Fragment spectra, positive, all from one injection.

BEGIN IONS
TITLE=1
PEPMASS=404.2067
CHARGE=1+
387.1814 100 C22H27O6+ loss of NH3
105.0704 29 C8H9+
121.0651 26 C8H9O+
404.2082 20 precursor
267.1231 17 C14H19O5+ loss of C8H11NO
147.0648 7 C6H11O4+
129.0546 5 C6H9O3+
281.1021 3
369.1708 3
69.0354 3
93.0707 2
END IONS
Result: C22H30NO6+; most likely C22H26O6 as [M+NH4]+. No structure assigned. Confidence 0.99. tR 33 s.
Chance of each structure for C22H26O6 [M+NH4]+: Cc1ccc(C2OC3COC(c4ccc(C)cc4)OC3C(C(O)CO)O2)cc1 (47%); Cc1cccc(C2OC3COC(c4cccc(C)c4)OC3C(C(O)CO)O2)c1 (6%); Cc1ccccc1C1OC2COC(c3ccccc3C)OC2C(C(O)CO)O1 (5%); Cc1ccc(C2OCC(C3OC(c4ccc(C)cc4)OC3C(O)CO)O2)cc1 (4%); something else (38%)

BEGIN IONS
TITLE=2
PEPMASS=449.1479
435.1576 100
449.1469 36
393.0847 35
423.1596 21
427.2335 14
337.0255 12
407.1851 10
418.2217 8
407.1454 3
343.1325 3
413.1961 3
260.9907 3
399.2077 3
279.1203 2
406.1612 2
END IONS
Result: No annotation. tR 54 s.

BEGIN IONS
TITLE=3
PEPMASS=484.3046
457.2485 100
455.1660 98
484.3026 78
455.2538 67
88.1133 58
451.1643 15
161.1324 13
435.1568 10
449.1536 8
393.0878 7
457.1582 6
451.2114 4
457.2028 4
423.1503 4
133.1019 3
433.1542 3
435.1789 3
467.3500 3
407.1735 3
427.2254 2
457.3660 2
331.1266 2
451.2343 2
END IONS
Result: Unknown. tR 54 s.

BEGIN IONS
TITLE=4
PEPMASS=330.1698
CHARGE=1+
149.0237 100 C8H5O3+ loss of C11H19NO
91.0552 62 C7H7+
313.1439 54 C19H21O4+ loss of NH3
205.0864 38 C12H13O3+ loss of C7H11NO
299.2593 32
317.1160 21
301.1427 20 C18H21O4+ loss of CH3N
300.2627 12
263.2403 6
281.2480 4
239.0695 4
245.2284 3
313.2377 3
282.2496 3
264.2413 2
313.2724 2
263.1996 2
END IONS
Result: [M+NH4]+ of C19H20O4: Benzyl butyl phthalate, CCCCOC(=O)c1ccccc1C(=O)OCc1ccccc1, or an isomer much like it. Class: Benzene and substituted derivatives. Confidence 0.95. tR 67 s.
Chance of each structure for C19H20O4 [M+NH4]+: Benzyl butyl phthalate, CCCCOC(=O)c1ccccc1C(=O)OCc1ccccc1 (95%); something else (5%)

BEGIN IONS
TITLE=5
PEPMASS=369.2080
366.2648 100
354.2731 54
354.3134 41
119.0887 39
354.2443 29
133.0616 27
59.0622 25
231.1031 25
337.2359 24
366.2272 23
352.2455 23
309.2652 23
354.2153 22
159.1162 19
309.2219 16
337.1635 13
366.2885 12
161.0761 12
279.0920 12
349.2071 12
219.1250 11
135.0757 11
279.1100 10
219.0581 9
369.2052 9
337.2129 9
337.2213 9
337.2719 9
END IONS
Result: Unknown. tR 68 s.

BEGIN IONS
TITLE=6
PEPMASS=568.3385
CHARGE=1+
568.3400 100 precursor
184.0735 48 C5H15NO4P+
544.3390 18
491.3248 8
550.3278 5 C30H49NO6P+ loss of H2O
501.2967 5 C26H46O7P+ loss of C4H5N
513.3016 4
104.1073 2 C5H14NO+
124.9995 1
481.2029 1
471.2759 1
424.3431 1
526.3392 1
END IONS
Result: LPC 22:6, C30H50NO7P, [M+H]+; lysophosphatidylcholine by its class-specific fragments. tR 75 s.

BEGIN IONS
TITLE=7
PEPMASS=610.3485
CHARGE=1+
610.3463 100 precursor
526.2896 94
385.2760 79 C25H37O3+
184.0745 69 C5H15NO4P+
413.2700 38 C26H37O4+ loss of C6H16NO4P
554.2913 24
585.2284 10
585.3491 10
520.3379 9
371.2030 6
451.1686 5
508.2782 5
518.2969 4
554.3568 4
585.3835 3
384.3404 2
384.0633 2
585.2707 2
354.2721 2
END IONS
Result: [M+H]+ of PC 24:6, C32H52NO8P (rule-based lipid annotation). tR 77 s.

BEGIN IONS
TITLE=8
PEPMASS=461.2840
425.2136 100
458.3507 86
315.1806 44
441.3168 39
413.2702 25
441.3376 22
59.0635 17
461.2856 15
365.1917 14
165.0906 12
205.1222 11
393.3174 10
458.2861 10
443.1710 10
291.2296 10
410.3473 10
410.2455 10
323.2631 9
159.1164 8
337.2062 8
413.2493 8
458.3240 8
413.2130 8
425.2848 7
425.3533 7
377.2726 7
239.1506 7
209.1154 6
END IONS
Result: No confident match or formula. tR 87 s.

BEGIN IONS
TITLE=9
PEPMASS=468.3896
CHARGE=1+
468.3907 100 precursor
283.1754 80 C12H27O7+ loss of C12H27N
426.3587 58
451.3620 21 C24H51O7+ loss of NH3
133.0857 18
177.1117 10
89.0603 8
346.2740 4
239.1490 2
367.1995 2
195.1217 2
END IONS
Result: C24H54NO7+; most likely C24H50O7 as [M+NH4]+. No structure assigned. Class: Organooxygen compounds. Confidence 0.94. tR 95 s.
Chance of each structure for C24H50O7 [M+NH4]+: Hexaethylene glycol monododecyl ether, CCCCCCCCCCCCOCCOCCOCCOCCOCCOCCO (45%); CCCCCCCCCCC(C)OCCOCCOCCOCCOCCOCCO (in silico) (4%); CCCCCCCC(CCCC)OCCOCCOCCOCCOCCOCCO (3%); something else (48%)

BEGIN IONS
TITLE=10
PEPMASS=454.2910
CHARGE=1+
313.2740 100 C19H37O3+ loss of C2H8NO4P
454.2911 86 precursor
444.3711 55
449.2006 43
436.2896 39
445.1964 36
445.2872 18
413.2645 11 C19H42O7P+ loss of C2H3N
62.0604 8 C2H8NO+
389.1243 8
445.3742 7
216.0590 6
449.3677 6
282.2773 6
449.3338 6
57.0734 5
445.3272 4
239.2293 4
419.3354 4
101.0615 4
366.2346 4
102.1265 4
217.1407 3
389.1427 3
59.0512 3
332.2672 3
147.1126 3
129.0605 2
END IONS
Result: Level 3: LPE 16:0 | C21H44NO7P | [M+H]+. tR 97 s.

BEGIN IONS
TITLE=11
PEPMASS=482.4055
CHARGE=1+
482.4046 100 precursor
283.1755 73 C12H27O7+ loss of C13H29N
465.3786 25 C25H53O7+ loss of NH3
133.0862 16
177.1122 10
89.0610 7
239.1488 3 C10H23O6+
403.2820 2
195.1230 2
END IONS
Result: C25H56NO7+; most likely C25H52O7 as [M+NH4]+. No structure assigned. Class: Organooxygen compounds. Confidence 0.94. tR 120 s.
Chance of each structure for C25H52O7 [M+NH4]+: CCCCCCCCCCCCCOCCOCCOCCOCCOCCOCCO (22%); CCCCCCCCCCCC(C)OCCOCCOCCOCCOCCOCCO (in silico) (10%); something else (68%)

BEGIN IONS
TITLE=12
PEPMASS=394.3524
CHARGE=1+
195.1233 100 C8H19O5+ loss of C13H29N
377.3275 56 C21H45O5+ loss of NH3
394.3538 36 precursor
133.0864 18
89.0613 12
177.1123 6
377.0938 4
379.2851 4
151.0971 4
END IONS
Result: C21H48NO5+; most likely C21H44O5 as [M+NH4]+. No structure assigned. Class: Organooxygen compounds. Confidence 0.95. tR 127 s.
Chance of each structure for C21H44O5 [M+NH4]+: 2-[2-[2-(2-tridecoxyethoxy)ethoxy]ethoxy]ethanol, CCCCCCCCCCCCCOCCOCCOCCOCCO (26%); 2-[2-[2-[2-(11-methyldodecoxy)ethoxy]ethoxy]ethoxy]ethanol, CC(C)CCCCCCCCCCOCCOCCOCCOCCO (3%); something else (71%)

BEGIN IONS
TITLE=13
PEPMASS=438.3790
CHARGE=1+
239.1499 100 C10H23O6+ loss of C13H29N
438.3802 90 precursor
421.3544 50 C23H49O6+ loss of NH3
428.3756 29
133.0867 25
399.3098 19
89.0608 12
177.1123 7
195.1223 5 C8H19O5+
377.3253 4 C21H45O5+ loss of C2H7NO
151.0970 3
394.3542 3
END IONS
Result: C23H52NO6+; most likely C23H48O6 as [M+NH4]+. No structure assigned. Confidence 0.95. tR 128 s.
Chance of each structure for C23H48O6 [M+NH4]+: 2-[2-[2-[2-(2-tridecoxyethoxy)ethoxy]ethoxy]ethoxy]ethanol, CCCCCCCCCCCCCOCCOCCOCCOCCOCCO (20%); CCCCCCCCCCCC(C)OCCOCCOCCOCCOCCO (in silico) (8%); CC(C)CC(C)CCCC(C)CCOCCOCCOCCOCCOCCO (3%); something else (69%)

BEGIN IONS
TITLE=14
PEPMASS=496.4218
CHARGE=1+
496.4220 100 precursor
283.1755 67 C12H27O7+
492.3467 47
479.3952 18 C26H55O7+ loss of NH3
133.0862 14
177.1119 8
89.0605 6
342.3718 3 C22H48NO+ loss of C4H10O6
433.2750 3
239.1493 2
195.1225 2
END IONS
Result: C26H58NO7+; most likely C26H54O7 as [M+NH4]+. No structure assigned. Class: Organooxygen compounds. Confidence 0.95. tR 144 s.
Chance of each structure for C26H54O7 [M+NH4]+: 3,6,9,12,15,18-Hexaoxadotriacontan-1-ol, CCCCCCCCCCCCCCOCCOCCOCCOCCOCCOCCO (30%); CCCCCCCCCCCCC(C)OCCOCCOCCOCCOCCOCCO (in silico) (7%); something else (63%)

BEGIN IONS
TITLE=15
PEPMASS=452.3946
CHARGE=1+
239.1497 100 C10H23O6+
452.3965 82 precursor
435.3692 36 C24H51O6+ loss of NH3
133.0860 24
449.3341 11
89.0609 10
177.1118 6
391.2856 5
195.1231 3
151.0964 3
411.1729 3
END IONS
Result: C24H54NO6+; most likely C24H50O6 as [M+NH4]+. No structure assigned. Class: Organooxygen compounds. Confidence 0.98. tR 146 s.
Chance of each structure for C24H50O6 [M+NH4]+: CCCCCCCCCCCCCCOCCOCCOCCOCCOCCO (43%); CCCCCCCCCCCCC(C)OCCOCCOCCOCCOCCO (in silico) (5%); something else (52%)

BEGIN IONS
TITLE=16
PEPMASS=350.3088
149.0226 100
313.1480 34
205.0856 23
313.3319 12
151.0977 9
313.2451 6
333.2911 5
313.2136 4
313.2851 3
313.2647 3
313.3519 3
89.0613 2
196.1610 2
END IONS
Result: Not annotated. tR 211 s.

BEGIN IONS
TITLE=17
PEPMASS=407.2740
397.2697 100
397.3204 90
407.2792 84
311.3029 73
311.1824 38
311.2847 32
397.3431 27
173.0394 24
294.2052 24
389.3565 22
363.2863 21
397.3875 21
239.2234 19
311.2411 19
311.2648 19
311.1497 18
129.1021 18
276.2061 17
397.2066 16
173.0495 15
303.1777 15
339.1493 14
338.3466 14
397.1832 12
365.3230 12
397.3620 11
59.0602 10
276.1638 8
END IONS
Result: Unassigned. tR 234 s.

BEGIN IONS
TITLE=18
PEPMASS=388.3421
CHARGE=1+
371.3148 100 C22H43O4+ loss of NH3
301.1404 73
129.0544 66 C6H9O3+
147.0642 46
259.1898 28 C14H27O4+ loss of C8H19N
241.1792 20
111.0438 11 C6H7O2+
101.0597 8 C5H9O2+
373.2195 5
71.0864 5 C5H11+
57.0720 4
301.2549 3
371.2320 3
55.0562 2
END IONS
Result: C22H46NO4+; most likely C22H42O4 as [M+NH4]+. No structure assigned. Class: Fatty Acyls. Confidence 0.99. tR 249 s.
Chance of each structure for C22H42O4 [M+NH4]+: Di(2-ethylhexyl) adipate, CCCCC(CC)COC(=O)CCCCC(=O)OCC(CC)CCCC (47%); Dioctyl adipate, CCCCCCCCOC(=O)CCCCC(=O)OCCCCCCCC (25%); something else (28%)

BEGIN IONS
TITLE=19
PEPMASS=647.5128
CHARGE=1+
647.5148 100 precursor
184.0734 66 C5H15NO4P+
326.3410 52 C21H44NO+
400.3797 26 C24H50NO3+
405.3102 24
149.0229 9 C8H5O3+
405.3705 5
383.3494 4
405.2212 4
400.3387 4
309.2251 3
629.4741 3
400.2558 2
284.2913 2
326.2060 2
275.1646 2
405.2604 2
383.3914 1
325.3199 1
124.9978 1
279.1609 1
END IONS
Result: [M+H]+ of SM 30:1;O2, C35H71N2O6P (rule-based lipid annotation). tR 258 s.

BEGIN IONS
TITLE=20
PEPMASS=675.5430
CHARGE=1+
675.5469 100 precursor
184.0738 61 C5H15NO4P+
653.4584 19
391.2861 11
433.3314 11
519.3723 8
149.0244 8 C8H5O3+
670.4862 7
385.2966 7
501.3646 5
670.4523 4
239.2404 3
279.1585 2
289.1801 2
653.3879 1
END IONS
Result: SM 32:1;O2, C37H75N2O6P, [M+H]+; sphingomyelin by its class-specific fragments. tR 304 s.

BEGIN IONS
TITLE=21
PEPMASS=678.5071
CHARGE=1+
678.5079 100 precursor
592.4522 49 C35H63NO4P+ loss of CH10O4
184.0733 35 C5H15NO4P+
383.3326 2
340.3582 1
END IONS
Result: [M+H]+ of PC 28:0, C36H72NO8P (rule-based lipid annotation). Sum composition; the individual chains are not resolved. tR 307 s.

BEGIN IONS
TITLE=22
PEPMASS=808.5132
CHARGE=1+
623.5054 100 C41H67O4+ loss of C3H8NO6P
808.5164 100 precursor
701.5610 54 C43H75NO6+•
759.5169 30
755.5291 21
184.0730 16
790.5431 11
759.6093 8
649.5212 7 C43H69O4+ loss of CH6NO6P
700.4362 4
463.3794 3
700.4618 2
END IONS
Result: Lipid: PS 38:6 (C44H74NO10P, [M+H]+). tR 314 s.

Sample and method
Sample origin: Mus musculus
Time: 1 year old
Material: retinal tissue
Genotype: wild type
Data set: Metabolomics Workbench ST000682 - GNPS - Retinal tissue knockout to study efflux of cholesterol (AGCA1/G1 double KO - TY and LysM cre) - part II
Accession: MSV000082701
